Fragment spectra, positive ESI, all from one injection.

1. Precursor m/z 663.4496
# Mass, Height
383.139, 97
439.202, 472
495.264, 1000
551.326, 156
Fragment formulas: 551.326 C34H48O4P+, 495.264 C30H40O4P+, 439.202 C26H32O4P+, 383.139 C22H24O4P+. Tris(2,4-di-tert-butylphenyl)phosphate, C42H63O4P, [M+H]+, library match (level 2). SMILES CC(C)(C)c1ccc(OP(=O)(Oc2ccc(C(C)(C)C)cc2C(C)(C)C)Oc2ccc(C(C)(C)C)cc2C(C)(C)C)c(C(C)(C)C)c1. Belongs to Organic phosphoric acids and derivatives. tR 3885 s.

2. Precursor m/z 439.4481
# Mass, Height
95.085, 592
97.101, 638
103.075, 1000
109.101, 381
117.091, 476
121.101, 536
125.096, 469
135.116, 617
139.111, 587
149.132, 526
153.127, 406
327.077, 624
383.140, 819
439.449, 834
C29H59O2+; most likely C29H58O2 as [M+H]+. No structure assigned. Class: Fatty Acyls. tR 3903 s.
Chance of each structure for C29H58O2 [M+H]+: Methyl octacosanoate, CCCCCCCCCCCCCCCCCCCCCCCCCCCC(=O)OC, p=0.24; ethyl heptacosanoate, CCCCCCCCCCCCCCCCCCCCCCCCCCC(=O)OCC, p=0.04; pentyl tetracosanoate, CCCCCCCCCCCCCCCCCCCCCCCC(=O)OCCCCC, p=0.04; other, p=0.68

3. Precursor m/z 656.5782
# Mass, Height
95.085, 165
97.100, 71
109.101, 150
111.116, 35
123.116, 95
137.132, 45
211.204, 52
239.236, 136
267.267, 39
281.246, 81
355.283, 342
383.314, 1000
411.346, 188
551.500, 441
C39H78NO6+; most likely C39H74O6 as [M+NH4]+. No structure assigned. Class: Glycerolipids. tR 3908 s.

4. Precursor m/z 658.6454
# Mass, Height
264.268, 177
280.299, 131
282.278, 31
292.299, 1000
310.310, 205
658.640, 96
Ion formula C44H84NO2+; adduct and structure open. Class: Sphingolipids. tR 3933 s.

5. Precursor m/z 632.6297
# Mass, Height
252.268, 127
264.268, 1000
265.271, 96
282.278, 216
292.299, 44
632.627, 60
Level 3: Cer 18:1;O2/24:0 | C42H83NO3 | [M+H-H2O]+. tR 3936 s.

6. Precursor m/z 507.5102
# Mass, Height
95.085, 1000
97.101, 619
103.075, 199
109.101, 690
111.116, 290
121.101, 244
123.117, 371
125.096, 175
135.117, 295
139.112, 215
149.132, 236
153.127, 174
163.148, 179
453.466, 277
Ion formula probably C34H67O2+. tR 3953 s.

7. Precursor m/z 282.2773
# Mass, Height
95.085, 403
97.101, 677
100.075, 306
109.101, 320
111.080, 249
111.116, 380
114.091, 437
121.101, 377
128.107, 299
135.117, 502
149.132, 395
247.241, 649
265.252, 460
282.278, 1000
FA 18:1 amide, C18H35NO, [M+H]+ (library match). tR 3973 s.

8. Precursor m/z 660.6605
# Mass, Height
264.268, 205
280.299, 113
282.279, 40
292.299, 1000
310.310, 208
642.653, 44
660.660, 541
Ion formula C44H86NO2+; adduct and structure open. Class: Sphingolipids. tR 4026 s.

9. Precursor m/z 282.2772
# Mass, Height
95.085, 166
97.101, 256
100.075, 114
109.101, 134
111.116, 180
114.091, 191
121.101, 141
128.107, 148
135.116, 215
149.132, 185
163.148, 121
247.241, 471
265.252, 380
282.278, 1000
[M+H]+ of FA 18:1 amide, C18H35NO; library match, given at the level the spectrum supports. tR 4040 s.

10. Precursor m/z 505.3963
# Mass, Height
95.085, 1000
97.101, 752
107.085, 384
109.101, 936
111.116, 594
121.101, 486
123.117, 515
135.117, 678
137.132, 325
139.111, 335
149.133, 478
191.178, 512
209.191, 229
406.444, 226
Main product ions: 109.101 C8H13+, 97.101 C7H13+, 95.085 C7H11+. Ion formula probably C30H53N2O4+. tR 4041 s.

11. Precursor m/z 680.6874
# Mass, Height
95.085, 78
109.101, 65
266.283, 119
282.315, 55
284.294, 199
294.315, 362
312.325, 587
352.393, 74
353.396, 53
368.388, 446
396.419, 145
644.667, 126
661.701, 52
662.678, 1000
[M+H]+ of C44H89NO3. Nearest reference: Cer 44:0;O2; the fit is partial. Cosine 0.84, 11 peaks. tR 4058 s.

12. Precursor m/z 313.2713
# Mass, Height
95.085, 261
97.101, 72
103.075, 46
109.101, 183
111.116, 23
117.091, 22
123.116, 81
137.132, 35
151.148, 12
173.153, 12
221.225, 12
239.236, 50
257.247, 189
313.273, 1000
Fragment formulas: 257.247 C16H33O2+, 123.116 C9H15+, 109.101 C8H13+, 95.085 C7H11+. Ion formula C19H37O3+; adduct and structure open. Class: Glycerolipids. tR 4096 s.

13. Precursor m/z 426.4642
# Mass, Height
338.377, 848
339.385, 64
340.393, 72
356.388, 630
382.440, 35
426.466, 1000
Fragment formulas: 382.440 C26H56N+, 356.388 C23H50NO+, 340.393 C23H50N+, 338.377 C23H48N+. Ion formula C28H60NO+; adduct and structure open. tR 4099 s.

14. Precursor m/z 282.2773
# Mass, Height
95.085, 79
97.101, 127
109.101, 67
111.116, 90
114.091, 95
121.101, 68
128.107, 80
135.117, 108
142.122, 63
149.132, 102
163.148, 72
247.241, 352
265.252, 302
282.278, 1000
Lipid FA 18:1 amide (C18H35NO, [M+H]+), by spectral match. Double-bond position and branching are not determined. tR 4100 s.

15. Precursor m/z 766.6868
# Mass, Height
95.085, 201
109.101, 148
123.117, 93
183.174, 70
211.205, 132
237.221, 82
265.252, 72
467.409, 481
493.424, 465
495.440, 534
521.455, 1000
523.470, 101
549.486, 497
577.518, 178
Assigned ions: 549.486 C35H65O4+, 521.455 C33H61O4+, 495.440 C31H59O4+, 493.424 C31H57O4+, 467.409 C29H55O4+, 95.085 C7H11+. [M+NH4]+ of TG 44:1, C47H88O6 (rule-based lipid annotation). Only the total of carbons and double bonds is known. tR 4120 s.

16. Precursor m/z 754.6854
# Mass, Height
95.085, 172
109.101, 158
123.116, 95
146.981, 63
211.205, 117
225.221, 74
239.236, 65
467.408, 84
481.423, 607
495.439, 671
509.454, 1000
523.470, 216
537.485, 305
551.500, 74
Main product ions: 509.454 C32H61O4+, 495.439 C31H59O4+, 481.423 C30H57O4+. triacylglycerol; TG 43:0; C46H88O6; [M+NH4]+. Sum composition; the individual chains are not resolved. tR 4147 s.

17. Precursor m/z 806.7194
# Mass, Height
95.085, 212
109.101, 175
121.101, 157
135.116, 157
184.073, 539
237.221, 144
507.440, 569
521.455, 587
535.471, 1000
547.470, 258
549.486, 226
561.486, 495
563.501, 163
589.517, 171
triacylglycerol; TG 47:2; C50H92O6; [M+NH4]+. tR 4153 s.

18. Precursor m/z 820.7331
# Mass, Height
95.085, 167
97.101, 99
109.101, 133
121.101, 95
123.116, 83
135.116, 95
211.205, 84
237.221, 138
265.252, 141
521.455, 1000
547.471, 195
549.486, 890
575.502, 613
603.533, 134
triacylglycerol; TG 48:2; C51H94O6; [M+NH4]+. Only the total of carbons and double bonds is known. tR 4179 s.

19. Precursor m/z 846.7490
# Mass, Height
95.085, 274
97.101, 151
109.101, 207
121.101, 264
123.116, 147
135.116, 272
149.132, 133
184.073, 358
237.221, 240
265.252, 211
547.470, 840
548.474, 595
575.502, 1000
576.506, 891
[M+NH4]+ of TG 50:3, C53H96O6 (rule-based lipid annotation). tR 4184 s.

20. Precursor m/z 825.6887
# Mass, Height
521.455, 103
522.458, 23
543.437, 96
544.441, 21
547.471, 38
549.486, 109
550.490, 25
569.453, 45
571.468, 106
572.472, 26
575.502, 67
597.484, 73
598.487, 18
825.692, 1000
C51H94NaO6+; most likely C51H94O6 as [M+Na]+. No structure assigned. Class: Glycerolipids. tR 4185 s.

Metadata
Species: Homo sapiens
Instrument: LTQ Orbitrap Velos
Method: lipidomics, positive mode
Time: 24 hours
Treatment: mock infection
Material: Calu-3 2B4 cells
Study: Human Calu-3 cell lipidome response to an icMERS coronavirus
